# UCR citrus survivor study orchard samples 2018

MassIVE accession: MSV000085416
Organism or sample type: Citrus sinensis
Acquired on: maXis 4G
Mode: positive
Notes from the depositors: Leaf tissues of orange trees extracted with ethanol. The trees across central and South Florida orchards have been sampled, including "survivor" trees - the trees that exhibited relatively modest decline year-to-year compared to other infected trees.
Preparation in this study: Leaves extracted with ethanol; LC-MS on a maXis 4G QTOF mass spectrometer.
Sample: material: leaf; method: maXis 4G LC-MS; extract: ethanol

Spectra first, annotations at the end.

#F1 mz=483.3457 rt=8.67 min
'109.102','15' <C8H13+>|'119.086','18' <C9H11+>|'121.101','25' <C9H13+>|'133.102','29'
'135.116','17' <C10H15+>|'143.085','14' <C11H11+>|'145.102','17'|'147.116','17' <C11H15+>
'155.086','12' <C12H11+>|'157.102','12' <C12H13+>|'159.117','11' <C12H15+>|'161.096','44' <C11H13O+>
'161.135','11'|'171.115','13'|'175.112','19' <C12H15O+>|'175.147','14' <C13H19+>
'183.118','15'|'185.133','11'|'187.149','14'|'189.055','34' <C11H9O3+>
'189.165','12'|'199.147','15' <C15H19+>|'201.166','14'|'227.141','12' <C16H19O+>
'252.177','12'|'259.095','15' <C15H15O4+>|'319.191','19'|'337.205','22'
'337.254','14'|'345.258','12'|'363.268','100' <C26H35O+>|'364.271','17'
'381.278','80' <C26H37O2+>|'382.283','19'|'393.230','11'|'483.346','42' <C31H47O4+ (precursor)>
#F2 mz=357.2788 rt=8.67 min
'81.070','46' <C6H9+>|'93.069','58' <C7H9+>|'95.086','25' <C7H11+>|'105.070','29' <C8H9+>
'107.085','23' <C8H11+>|'109.101','14' <C8H13+>|'113.097','26' <C7H13O+>|'119.085','46' <C9H11+>
'123.117','13' <C9H15+>|'131.085','36' <C10H11+>|'133.101','81' <C10H13+>|'135.116','16'
'137.131','12' <C10H17+>|'145.102','28' <C11H13+>|'147.118','90'|'149.131','18' <C11H17+>
'151.112','100' <C10H15O+>|'157.102','12' <C12H13+>|'159.117','60' <C12H15+>|'161.134','36'
'163.146','14'|'165.128','74'|'171.117','17' <C13H15+>|'173.132','53' <C13H17+>
'174.139','13' <C13H18+•>|'175.150','14'|'177.127','23' <C12H17O+>|'187.147','14' <C14H19+>
'213.161','13'|'231.173','24' <C16H23O+>|'245.226','13' <C18H29+>|'263.237','40' <C18H31O+>
'299.235','24' <C21H31O+>|'337.275','19'|'339.267','60' <C24H35O+>|'357.278','31' <C24H37O2+ (precursor)>
#F3 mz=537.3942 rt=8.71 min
'107.085','17' <C8H11+>|'119.085','20' <C9H11+>|'131.087','11'|'133.100','13' <C10H13+>
'135.116','21' <C10H15+>|'145.108','9'|'147.116','9' <C11H15+>|'155.086','8' <C12H11+>
'159.116','14' <C12H15+>|'161.133','14' <C12H17+>|'163.149','9'|'175.145','9'
'181.091','8'|'187.148','12' <C14H19+>|'189.060','17'|'189.166','11'
'191.142','7' <C13H19O+>|'197.133','10' <C15H17+>|'201.162','11'|'203.180','10' <C15H23+>
'215.143','10' <C15H19O+>|'229.155','9'|'245.148','7'|'272.056','11'
'296.247','11'|'299.201','7' <C20H27O2+>|'363.269','16' <C26H35O+>|'389.313','8'
'417.317','14'|'435.324','56' <C30H43O2+>|'436.327','30'|'465.336','16' <C31H45O3+>
'493.333','16' <C32H45O4+>|'494.344','13'|'519.386','12'|'537.396','100' <C35H53O4+ (precursor)>
#F4 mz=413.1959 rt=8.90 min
'85.065','4'|'128.063','4'|'143.085','3'|'203.034','10' <C11H7O4+>
'215.032','3'|'227.033','4' <C13H7O4+>|'227.068','14'|'245.082','7'
'255.065','100' <C15H11O4+>|'256.069','16'|'273.076','36' <C15H13O5+>|'274.077','7'
'311.129','68'|'312.132','12'|'313.138','4'|'329.138','83' <C19H21O5+>
'330.143','12'|'411.215','6'|'413.198','6' <C24H29O6+ (precursor)>
#F5 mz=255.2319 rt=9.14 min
'79.055','10' <C6H7+>|'81.070','36' <C6H9+>|'83.085','53' <C6H11+>|'85.102','30' <C6H13+>
'93.070','11' <C7H9+>|'95.084','20' <C7H11+>|'97.065','25' <C6H9O+>|'97.100','43' <C7H13+>
'99.117','10' <C7H15+>|'109.100','22' <C8H13+>|'111.080','16' <C7H11O+>|'111.118','21' <C8H15+>
'115.075','8' <C6H11O2+>|'121.100','53' <C9H13+>|'123.117','16' <C9H15+>|'125.096','28' <C8H13O+>
'125.130','11'|'129.090','10' <C7H13O2+>|'135.118','31'|'136.120','10'
'139.111','33' <C9H15O+>|'143.108','11'|'149.133','32'|'153.128','23' <C10H17O+>
'163.150','23'|'167.144','27'|'171.138','15' <C10H19O2+>|'181.159','21' <C12H21O+>
'185.153','12' <C11H21O2+>|'195.174','11' <C13H23O+>|'199.167','8'|'219.210','100' <C16H27+>
'237.222','96' <C16H29O+>|'238.225','20'|'253.176','8'|'255.233','20' <C16H31O2+ (precursor)>

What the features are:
F1 (483.3457): Ion formula C31H47O4+; adduct and structure open. (p = 0.99)
F2 (357.2788): Ion formula C24H37O2+; adduct and structure open.
F3 (537.3942): Ion formula C35H53O4+; adduct and structure open. (p = 0.92)
F4 (413.1959): Ion formula C24H29O6+; adduct and structure open. Another ion of the same compound would help confirm this.
F5 (255.2319): Ion formula C16H31O2+; adduct and structure open. (p = 1.00)
